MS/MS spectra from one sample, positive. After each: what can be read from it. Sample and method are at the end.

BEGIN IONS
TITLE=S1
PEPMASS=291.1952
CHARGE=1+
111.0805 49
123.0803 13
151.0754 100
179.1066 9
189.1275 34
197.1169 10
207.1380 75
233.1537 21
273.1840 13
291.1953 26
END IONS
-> Ion formula C18H27O3+; adduct and structure open. Retention time: 8.7 min.
Annotated peaks: 111.0805 C7H11O+ (loss of C11H16O2) | 123.0803 C8H11O+ (loss of C10H16O2) | 151.0754 C9H11O2+ (loss of C9H16O) | 179.1066 C11H15O2+ (loss of C7H12O) | 189.1275 C13H17O+ (loss of C5H10O2) | 197.1169 C11H17O3+ (loss of C7H10) | 207.1380 C13H19O2+ (loss of C5H8O) | 233.1537 C15H21O2+ (loss of C3H6O) | 291.1953 C18H27O3+ precursor

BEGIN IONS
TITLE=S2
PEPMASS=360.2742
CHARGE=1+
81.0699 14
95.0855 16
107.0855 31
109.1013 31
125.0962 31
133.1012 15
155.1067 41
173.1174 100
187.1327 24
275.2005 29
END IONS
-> Ion formula C19H38NO5+; adduct and structure open. Likely class: Fatty Acyls. Retention time: 8.8 min.
Annotated peaks: 81.0699 C6H9+ | 95.0855 C7H11+ | 107.0855 C8H11+ | 109.1013 C8H13+ | 125.0962 C8H13O+ | 133.1012 C10H13+ | 155.1067 C9H15O2+ | 173.1174 C9H17O3+ (loss of C10H21NO2) | 187.1327 C10H19O3+ (loss of C9H19NO2) | 275.2005 C18H27O2+ (loss of CH11NO3)

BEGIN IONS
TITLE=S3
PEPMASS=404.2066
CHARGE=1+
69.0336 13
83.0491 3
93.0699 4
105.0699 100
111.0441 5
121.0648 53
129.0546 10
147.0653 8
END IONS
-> C22H30NO6+; most likely C22H26O6 as [M+NH4]+. No structure assigned. Retention time: 8.8 min.
Annotated peaks: 69.0336 C4H5O+ | 105.0699 C8H9+ | 111.0441 C6H7O2+ | 121.0648 C8H9O+ | 129.0546 C6H9O3+ | 147.0653 C6H11O4+
Possible structures for C22H26O6 [M+NH4]+ (probability): 0.47 Cc1ccc(C2OC3COC(c4ccc(C)cc4)OC3C(C(O)CO)O2)cc1 | 0.09 Cc1ccc(C2OCC(C(O)C(O)C3COC(c4ccc(C)cc4)O3)O2)cc1 | 0.04 Cc1ccccc1C1OC2COC(c3ccccc3C)OC2C(C(O)CO)O1 | 0.03 Cc1ccc(C2OCC(C3OC(c4ccc(C)cc4)OC3C(O)CO)O2)cc1 | 0.37 none of these

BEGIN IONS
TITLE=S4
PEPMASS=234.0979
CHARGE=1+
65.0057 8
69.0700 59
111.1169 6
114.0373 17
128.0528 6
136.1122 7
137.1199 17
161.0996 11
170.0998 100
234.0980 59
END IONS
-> C10H19NOS2, [M+H]+: 1-isothiocyanato-8-methanesulfinyloctane or an isomer (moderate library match). CS(=O)CCCCCCCCN=C=S. Class: Organosulfur compounds > Sulfoxides. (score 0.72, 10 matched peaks). Retention time: 8.8 min.
Annotated peaks: 114.0373 C5H8NS+ (loss of C5H12OS) | 128.0528 C6H10NS+ (loss of C4H10OS) | 136.1122 C9H14N+ (loss of CH6OS2) | 161.0996 C8H17OS+ (loss of C2H3NS) | 170.0998 C9H16NS+ (loss of CH4OS) | 234.0980 C10H20NOS2+ precursor

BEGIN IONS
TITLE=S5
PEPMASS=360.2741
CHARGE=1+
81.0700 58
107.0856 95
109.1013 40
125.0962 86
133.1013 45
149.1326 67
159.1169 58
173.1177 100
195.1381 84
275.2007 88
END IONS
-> Ion formula C19H38NO5+; adduct and structure open. Likely class: Fatty Acyls. Retention time: 8.8 min.
Annotated peaks: 81.0700 C6H9+ | 107.0856 C8H11+ | 109.1013 C8H13+ | 125.0962 C8H13O+ | 133.1013 C10H13+ | 149.1326 C11H17+ | 159.1169 C12H15+ | 173.1177 C9H17O3+ (loss of C10H21NO2) | 195.1381 C12H19O2+ (loss of C7H19NO3) | 275.2007 C18H27O2+ (loss of CH11NO3)

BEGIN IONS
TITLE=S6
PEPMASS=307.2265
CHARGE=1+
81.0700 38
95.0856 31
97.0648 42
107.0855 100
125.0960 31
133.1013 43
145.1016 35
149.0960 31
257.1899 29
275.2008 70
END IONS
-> Ion formula C19H31O3+; adduct and structure open. Retention time: 8.8 min.
Annotated peaks: 81.0700 C6H9+ | 95.0856 C7H11+ | 97.0648 C6H9O+ | 107.0855 C8H11+ | 125.0960 C8H13O+ (loss of C11H18O2) | 133.1013 C10H13+ (loss of C9H18O3) | 145.1016 C11H13+ (loss of C8H18O3) | 149.0960 C10H13O+ (loss of C9H18O2) | 257.1899 C18H25O+ (loss of CH6O2) | 275.2008 C18H27O2+ (loss of CH4O)

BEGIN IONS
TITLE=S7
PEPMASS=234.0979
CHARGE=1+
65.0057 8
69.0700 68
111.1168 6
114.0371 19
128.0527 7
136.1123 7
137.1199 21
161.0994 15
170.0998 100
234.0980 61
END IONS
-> C10H19NOS2, [M+H]+: 1-isothiocyanato-8-methanesulfinyloctane or an isomer (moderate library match). CS(=O)CCCCCCCCN=C=S. Class: Organosulfur compounds > Sulfoxides. Retention time: 8.8 min.
Annotated peaks: 114.0371 C5H8NS+ (loss of C5H12OS) | 128.0527 C6H10NS+ (loss of C4H10OS) | 136.1123 C9H14N+ (loss of CH6OS2) | 161.0994 C8H17OS+ (loss of C2H3NS) | 170.0998 C9H16NS+ (loss of CH4OS) | 234.0980 C10H20NOS2+ precursor

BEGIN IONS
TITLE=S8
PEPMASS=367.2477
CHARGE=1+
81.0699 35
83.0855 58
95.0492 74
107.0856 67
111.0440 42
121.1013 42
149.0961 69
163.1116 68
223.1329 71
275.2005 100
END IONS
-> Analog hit: FA 18:2;O3 | [M+H-H2O]+ | delta +56.0262 | +C3H4O. That gives C21H35O5+. The link is tentative. Retention time: 8.8 min.
Annotated peaks: 81.0699 C6H9+ | 83.0855 C6H11+ | 95.0492 C6H7O+ | 107.0856 C8H11+ | 121.1013 C9H13+ | 149.0961 C10H13O+ | 163.1116 C11H15O+ | 275.2005 C18H27O2+ (loss of C3H8O3)

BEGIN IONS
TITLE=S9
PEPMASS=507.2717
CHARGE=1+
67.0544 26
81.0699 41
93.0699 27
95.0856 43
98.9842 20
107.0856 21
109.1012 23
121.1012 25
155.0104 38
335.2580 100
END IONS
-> Lipid LPG 18:3 (C24H43O9P, [M+H]+); chains and positions are not fixed. Retention time: 8.8 min.
Annotated peaks: 67.0544 C5H7+ | 81.0699 C6H9+ | 93.0699 C7H9+ | 95.0856 C7H11+ | 98.9842 H4O4P+ | 107.0856 C8H11+ | 109.1012 C8H13+ | 121.1012 C9H13+ | 155.0104 C3H8O5P+ | 335.2580 C21H35O3+ (loss of C3H9O6P)

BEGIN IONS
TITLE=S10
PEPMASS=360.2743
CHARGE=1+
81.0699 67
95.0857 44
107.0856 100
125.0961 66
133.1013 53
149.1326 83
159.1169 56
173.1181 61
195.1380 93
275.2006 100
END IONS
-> C19H38NO5+; most likely C19H34O5 as [M+NH4]+. No structure assigned. Likely class: Fatty Acyls. Retention time: 8.9 min.
Annotated peaks: 81.0699 C6H9+ | 95.0857 C7H11+ | 107.0856 C8H11+ | 125.0961 C8H13O+ | 133.1013 C10H13+ | 149.1326 C11H17+ | 159.1169 C12H15+ | 173.1181 C9H17O3+ (loss of C10H21NO2) | 195.1380 C12H19O2+ (loss of C7H19NO3) | 275.2006 C18H27O2+ (loss of CH11NO3)

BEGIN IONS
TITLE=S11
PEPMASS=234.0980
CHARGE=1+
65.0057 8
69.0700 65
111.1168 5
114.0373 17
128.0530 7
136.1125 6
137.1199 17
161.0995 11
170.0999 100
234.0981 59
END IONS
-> C10H19NOS2, [M+H]+: 1-isothiocyanato-8-methanesulfinyloctane or an isomer (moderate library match). CS(=O)CCCCCCCCN=C=S. (Organosulfur compounds > Sulfoxides). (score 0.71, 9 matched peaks). Retention time: 8.9 min.
Annotated peaks: 114.0373 C5H8NS+ (loss of C5H12OS) | 128.0530 C6H10NS+ (loss of C4H10OS) | 136.1125 C9H14N+ (loss of CH6OS2) | 161.0995 C8H17OS+ (loss of C2H3NS) | 170.0999 C9H16NS+ (loss of CH4OS) | 234.0981 C10H20NOS2+ precursor

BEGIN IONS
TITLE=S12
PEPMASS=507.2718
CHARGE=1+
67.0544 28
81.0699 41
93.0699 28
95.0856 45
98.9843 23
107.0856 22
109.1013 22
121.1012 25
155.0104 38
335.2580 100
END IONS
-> Lipid LPG 18:3 (C24H43O9P, [M+H]+); chains and positions are not fixed. Retention time: 8.9 min.
Annotated peaks: 67.0544 C5H7+ | 81.0699 C6H9+ | 93.0699 C7H9+ | 95.0856 C7H11+ | 98.9843 H4O4P+ | 107.0856 C8H11+ | 109.1013 C8H13+ | 121.1012 C9H13+ | 155.0104 C3H8O5P+ | 335.2580 C21H35O3+ (loss of C3H9O6P)

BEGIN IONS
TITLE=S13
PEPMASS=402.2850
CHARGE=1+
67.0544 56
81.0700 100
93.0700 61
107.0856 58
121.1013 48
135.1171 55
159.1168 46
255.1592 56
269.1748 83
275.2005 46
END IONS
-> C21H40NO6+; most likely C21H36O6 as [M+NH4]+. No structure assigned. Retention time: 8.9 min.
Annotated peaks: 67.0544 C5H7+ | 81.0700 C6H9+ | 93.0700 C7H9+ | 107.0856 C8H11+ | 121.1013 C9H13+ | 135.1171 C10H15+ | 159.1168 C12H15+ | 255.1592 C14H23O4+ (loss of C7H17NO2) | 269.1748 C15H25O4+ (loss of C6H15NO2) | 275.2005 C18H27O2+ (loss of C3H13NO4)

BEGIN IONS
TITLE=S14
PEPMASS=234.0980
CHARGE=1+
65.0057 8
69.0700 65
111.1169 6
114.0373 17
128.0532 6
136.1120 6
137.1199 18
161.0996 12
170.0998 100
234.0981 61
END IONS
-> Level 3: C10H19NOS2 | [M+H]+ | 1-isothiocyanato-8-methanesulfinyloctane or isomer | CS(=O)CCCCCCCCN=C=S. Compound class: Organosulfur compounds > Sulfoxides. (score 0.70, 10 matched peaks). Retention time: 8.9 min.
Annotated peaks: 114.0373 C5H8NS+ (loss of C5H12OS) | 128.0532 C6H10NS+ (loss of C4H10OS) | 136.1120 C9H14N+ (loss of CH6OS2) | 161.0996 C8H17OS+ (loss of C2H3NS) | 170.0998 C9H16NS+ (loss of CH4OS) | 234.0981 C10H20NOS2+ precursor

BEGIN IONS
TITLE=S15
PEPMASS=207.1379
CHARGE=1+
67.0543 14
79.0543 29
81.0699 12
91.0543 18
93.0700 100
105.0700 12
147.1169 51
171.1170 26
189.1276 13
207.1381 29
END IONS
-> Ion formula C13H19O2+; adduct and structure open. Retention time: 8.9 min.
Annotated peaks: 67.0543 C5H7+ (loss of C8H12O2) | 79.0543 C6H7+ (loss of C7H12O2) | 81.0699 C6H9+ (loss of C7H10O2) | 91.0543 C7H7+ (loss of C6H12O2) | 93.0700 C7H9+ (loss of C6H10O2) | 105.0700 C8H9+ (loss of C5H10O2) | 147.1169 C11H15+ (loss of C2H4O2) | 171.1170 C13H15+ (loss of 2 H2O) | 189.1276 C13H17O+ (loss of H2O) | 207.1381 C13H19O2+ precursor

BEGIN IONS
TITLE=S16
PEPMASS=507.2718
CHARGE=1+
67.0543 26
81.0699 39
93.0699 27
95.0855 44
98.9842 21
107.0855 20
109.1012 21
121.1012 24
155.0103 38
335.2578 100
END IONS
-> Lipid LPG 18:3 (C24H43O9P, [M+H]+); chains and positions are not fixed. Retention time: 8.9 min.
Annotated peaks: 67.0543 C5H7+ | 81.0699 C6H9+ | 93.0699 C7H9+ | 95.0855 C7H11+ | 98.9842 H4O4P+ | 107.0855 C8H11+ | 109.1012 C8H13+ | 121.1012 C9H13+ | 155.0103 C3H8O5P+ | 335.2578 C21H35O3+ (loss of C3H9O6P)

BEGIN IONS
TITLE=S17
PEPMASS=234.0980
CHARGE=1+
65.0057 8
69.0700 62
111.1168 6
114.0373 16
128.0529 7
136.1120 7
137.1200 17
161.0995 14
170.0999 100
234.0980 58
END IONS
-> Level 3: C10H19NOS2 | [M+H]+ | 1-isothiocyanato-8-methanesulfinyloctane or isomer | CS(=O)CCCCCCCCN=C=S. Belongs to Organosulfur compounds > Sulfoxides. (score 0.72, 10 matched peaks). Retention time: 9.0 min.
Annotated peaks: 114.0373 C5H8NS+ (loss of C5H12OS) | 128.0529 C6H10NS+ (loss of C4H10OS) | 136.1120 C9H14N+ (loss of CH6OS2) | 161.0995 C8H17OS+ (loss of C2H3NS) | 170.0999 C9H16NS+ (loss of CH4OS) | 234.0980 C10H20NOS2+ precursor

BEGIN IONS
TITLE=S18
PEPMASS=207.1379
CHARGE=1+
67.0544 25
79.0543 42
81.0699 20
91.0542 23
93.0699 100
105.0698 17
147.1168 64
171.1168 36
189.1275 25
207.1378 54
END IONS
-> Ion formula C13H19O2+; adduct and structure open. Retention time: 9.0 min.
Annotated peaks: 67.0544 C5H7+ (loss of C8H12O2) | 79.0543 C6H7+ (loss of C7H12O2) | 81.0699 C6H9+ (loss of C7H10O2) | 91.0542 C7H7+ (loss of C6H12O2) | 93.0699 C7H9+ (loss of C6H10O2) | 105.0698 C8H9+ (loss of C5H10O2) | 147.1168 C11H15+ (loss of C2H4O2) | 171.1168 C13H15+ (loss of 2 H2O) | 189.1275 C13H17O+ (loss of H2O) | 207.1378 C13H19O2+ precursor

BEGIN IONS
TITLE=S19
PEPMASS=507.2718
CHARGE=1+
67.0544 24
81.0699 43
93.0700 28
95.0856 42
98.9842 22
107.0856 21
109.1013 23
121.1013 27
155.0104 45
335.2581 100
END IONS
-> Lipid LPG 18:3 (C24H43O9P, [M+H]+); chains and positions are not fixed. Retention time: 9.0 min.
Annotated peaks: 67.0544 C5H7+ | 81.0699 C6H9+ | 93.0700 C7H9+ | 95.0856 C7H11+ | 98.9842 H4O4P+ | 107.0856 C8H11+ | 109.1013 C8H13+ | 121.1013 C9H13+ | 155.0104 C3H8O5P+ | 335.2581 C21H35O3+ (loss of C3H9O6P)

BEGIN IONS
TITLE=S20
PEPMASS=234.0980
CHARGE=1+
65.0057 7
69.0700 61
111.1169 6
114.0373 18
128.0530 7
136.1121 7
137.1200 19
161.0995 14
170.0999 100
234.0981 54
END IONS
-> Formula C10H19NOS2, ion [M+H]+. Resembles 1-isothiocyanato-8-methanesulfinyloctane (CS(=O)CCCCCCCCN=C=S) but not peak for peak; possibly an isomer. (Organosulfur compounds > Sulfoxides). Retention time: 9.0 min.
Annotated peaks: 114.0373 C5H8NS+ (loss of C5H12OS) | 128.0530 C6H10NS+ (loss of C4H10OS) | 136.1121 C9H14N+ (loss of CH6OS2) | 161.0995 C8H17OS+ (loss of C2H3NS) | 170.0999 C9H16NS+ (loss of CH4OS) | 234.0981 C10H20NOS2+ precursor

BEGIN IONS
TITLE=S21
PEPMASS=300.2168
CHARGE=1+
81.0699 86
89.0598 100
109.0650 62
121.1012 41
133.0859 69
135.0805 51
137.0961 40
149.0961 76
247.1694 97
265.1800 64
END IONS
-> Ion formula C16H30NO4+; adduct and structure open. Retention time: 9.0 min.
Annotated peaks: 81.0699 C6H9+ | 109.0650 C7H9O+ (loss of C9H21NO3) | 121.1012 C9H13+ (loss of C7H17NO4) | 135.0805 C9H11O+ (loss of C7H19NO3) | 137.0961 C9H13O+ (loss of C7H17NO3) | 149.0961 C10H13O+ (loss of C6H17NO3) | 247.1694 C16H23O2+ (loss of 2 H2O + NH3) | 265.1800 C16H25O3+ (loss of H2O + NH3)

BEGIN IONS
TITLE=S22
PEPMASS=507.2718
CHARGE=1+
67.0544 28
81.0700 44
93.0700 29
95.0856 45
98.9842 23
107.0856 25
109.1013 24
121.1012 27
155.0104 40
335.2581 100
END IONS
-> Lipid LPG 18:3 (C24H43O9P, [M+H]+); chains and positions are not fixed. Retention time: 9.0 min.
Annotated peaks: 67.0544 C5H7+ | 81.0700 C6H9+ | 93.0700 C7H9+ | 95.0856 C7H11+ | 98.9842 H4O4P+ | 107.0856 C8H11+ | 109.1013 C8H13+ | 121.1012 C9H13+ | 155.0104 C3H8O5P+ | 335.2581 C21H35O3+ (loss of C3H9O6P)

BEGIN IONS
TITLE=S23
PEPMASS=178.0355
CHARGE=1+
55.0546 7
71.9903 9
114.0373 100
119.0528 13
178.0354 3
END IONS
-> sulforaphane, C6H11NOS2, [M+H]+, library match (level 2). SMILES C(CCS(C)=O)CN=C=S. (Sulfoxides). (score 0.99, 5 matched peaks). Retention time: 9.0 min.
Annotated peaks: 55.0546 C4H7+ (loss of C2H5NOS2) | 71.9903 C2H2NS+ (loss of C4H10OS) | 114.0373 C5H8NS+ (*CCCCN=C=S) | 119.0528 C5H11OS+ (*CCCCS(C)=O) | 178.0354 C6H12NOS2+ precursor

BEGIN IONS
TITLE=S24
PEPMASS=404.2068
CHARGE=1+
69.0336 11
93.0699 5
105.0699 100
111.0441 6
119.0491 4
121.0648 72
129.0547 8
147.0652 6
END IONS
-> C22H30NO6+; most likely C22H26O6 as [M+NH4]+. No structure assigned. Retention time: 9.1 min.
Annotated peaks: 69.0336 C4H5O+ | 93.0699 C7H9+ | 105.0699 C8H9+ | 111.0441 C6H7O2+ | 121.0648 C8H9O+ | 129.0547 C6H9O3+ | 147.0652 C6H11O4+
Possible structures for C22H26O6 [M+NH4]+ (probability): 0.47 Cc1ccc(C2OC3COC(c4ccc(C)cc4)OC3C(C(O)CO)O2)cc1 | 0.09 Cc1ccc(C2OCC(C(O)C(O)C3COC(c4ccc(C)cc4)O3)O2)cc1 | 0.04 Cc1ccccc1C1OC2COC(c3ccccc3C)OC2C(C(O)CO)O1 | 0.03 Cc1ccc(C2OCC(C3OC(c4ccc(C)cc4)OC3C(O)CO)O2)cc1 | 0.37 none of these

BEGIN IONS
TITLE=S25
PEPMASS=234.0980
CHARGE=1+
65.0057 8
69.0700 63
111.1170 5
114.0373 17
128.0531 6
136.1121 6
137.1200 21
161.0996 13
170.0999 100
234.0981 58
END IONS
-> Tentative: 1-isothiocyanato-8-methanesulfinyloctane (C10H19NOS2, [M+H]+), CS(=O)CCCCCCCCN=C=S, or a close isomer. Compound class: Organosulfur compounds / Sulfoxides. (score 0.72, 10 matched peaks). Retention time: 9.1 min.
Annotated peaks: 114.0373 C5H8NS+ (loss of C5H12OS) | 128.0531 C6H10NS+ (loss of C4H10OS) | 136.1121 C9H14N+ (loss of CH6OS2) | 161.0996 C8H17OS+ (loss of C2H3NS) | 170.0999 C9H16NS+ (loss of CH4OS) | 234.0981 C10H20NOS2+ precursor

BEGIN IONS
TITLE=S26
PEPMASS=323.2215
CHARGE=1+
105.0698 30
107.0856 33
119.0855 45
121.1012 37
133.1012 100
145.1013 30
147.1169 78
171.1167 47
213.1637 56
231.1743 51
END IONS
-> Ion formula C19H31O4+; adduct and structure open. Retention time: 9.1 min.
Annotated peaks: 105.0698 C8H9+ | 107.0856 C8H11+ | 119.0855 C9H11+ | 121.1012 C9H13+ | 133.1012 C10H13+ (loss of C9H18O4) | 145.1013 C11H13+ (loss of C8H18O4) | 147.1169 C11H15+ (loss of C8H16O4) | 171.1167 C13H15+ (loss of C6H16O4) | 213.1637 C16H21+ (loss of C3H10O4) | 231.1743 C16H23O+ (loss of C3H8O3)

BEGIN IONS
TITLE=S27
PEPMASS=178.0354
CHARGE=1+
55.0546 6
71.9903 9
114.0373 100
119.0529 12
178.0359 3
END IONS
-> [M+H]+, C6H11NOS2, CS(=O)CCCCN=C=S, sulforaphane [level 2]. (Organosulfur compounds / Sulfoxides). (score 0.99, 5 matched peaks). Retention time: 9.1 min.
Annotated peaks: 55.0546 C4H7+ (loss of C2H5NOS2) | 71.9903 C2H2NS+ (loss of C4H10OS) | 114.0373 C5H8NS+ (*CCCCN=C=S) | 119.0529 C5H11OS+ (*CCCCS(C)=O) | 178.0359 C6H12NOS2+ precursor

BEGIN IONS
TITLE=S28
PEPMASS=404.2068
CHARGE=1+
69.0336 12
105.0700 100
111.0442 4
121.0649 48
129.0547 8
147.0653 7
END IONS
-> C22H30NO6+; most likely C22H26O6 as [M+NH4]+. No structure assigned. Retention time: 9.1 min.
Annotated peaks: 69.0336 C4H5O+ | 105.0700 C8H9+ | 111.0442 C6H7O2+ | 121.0649 C8H9O+ | 129.0547 C6H9O3+ | 147.0653 C6H11O4+
Possible structures for C22H26O6 [M+NH4]+ (probability): 0.47 Cc1ccc(C2OC3COC(c4ccc(C)cc4)OC3C(C(O)CO)O2)cc1 | 0.09 Cc1ccc(C2OCC(C(O)C(O)C3COC(c4ccc(C)cc4)O3)O2)cc1 | 0.04 Cc1ccccc1C1OC2COC(c3ccccc3C)OC2C(C(O)CO)O1 | 0.03 Cc1ccc(C2OCC(C3OC(c4ccc(C)cc4)OC3C(O)CO)O2)cc1 | 0.37 none of these

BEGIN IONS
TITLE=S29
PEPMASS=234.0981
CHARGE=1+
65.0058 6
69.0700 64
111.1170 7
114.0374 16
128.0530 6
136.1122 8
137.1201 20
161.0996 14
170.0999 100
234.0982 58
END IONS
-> C10H19NOS2, [M+H]+: 1-isothiocyanato-8-methanesulfinyloctane or an isomer (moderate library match). C(CCCCCCN=C=S)CS(C)=O. Compound class: Organosulfur compounds / Sulfoxides. Retention time: 9.1 min.
Annotated peaks: 114.0374 C5H8NS+ (loss of C5H12OS) | 128.0530 C6H10NS+ (loss of C4H10OS) | 136.1122 C9H14N+ (loss of CH6OS2) | 161.0996 C8H17OS+ (loss of C2H3NS) | 170.0999 C9H16NS+ (loss of CH4OS) | 234.0982 C10H20NOS2+ precursor

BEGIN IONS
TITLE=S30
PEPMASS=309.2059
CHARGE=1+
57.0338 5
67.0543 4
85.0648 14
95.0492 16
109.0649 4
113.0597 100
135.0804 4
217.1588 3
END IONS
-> Ion formula C18H29O4+; adduct and structure open. Retention time: 9.1 min.
Annotated peaks: 57.0338 C3H5O+ | 85.0648 C5H9O+ | 95.0492 C6H7O+ | 113.0597 C6H9O2+ (loss of C12H20O2) | 135.0804 C9H11O+ (loss of C9H18O3)

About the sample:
Source: Arabidopsis thaliana
MS platform: Q Exactive
Genotype: tt4-2 mutant expressing kava SPS1
Dataset: Expression of kava SPS1, SPS2, and CHS in Arabidopsis thaliana
Accession: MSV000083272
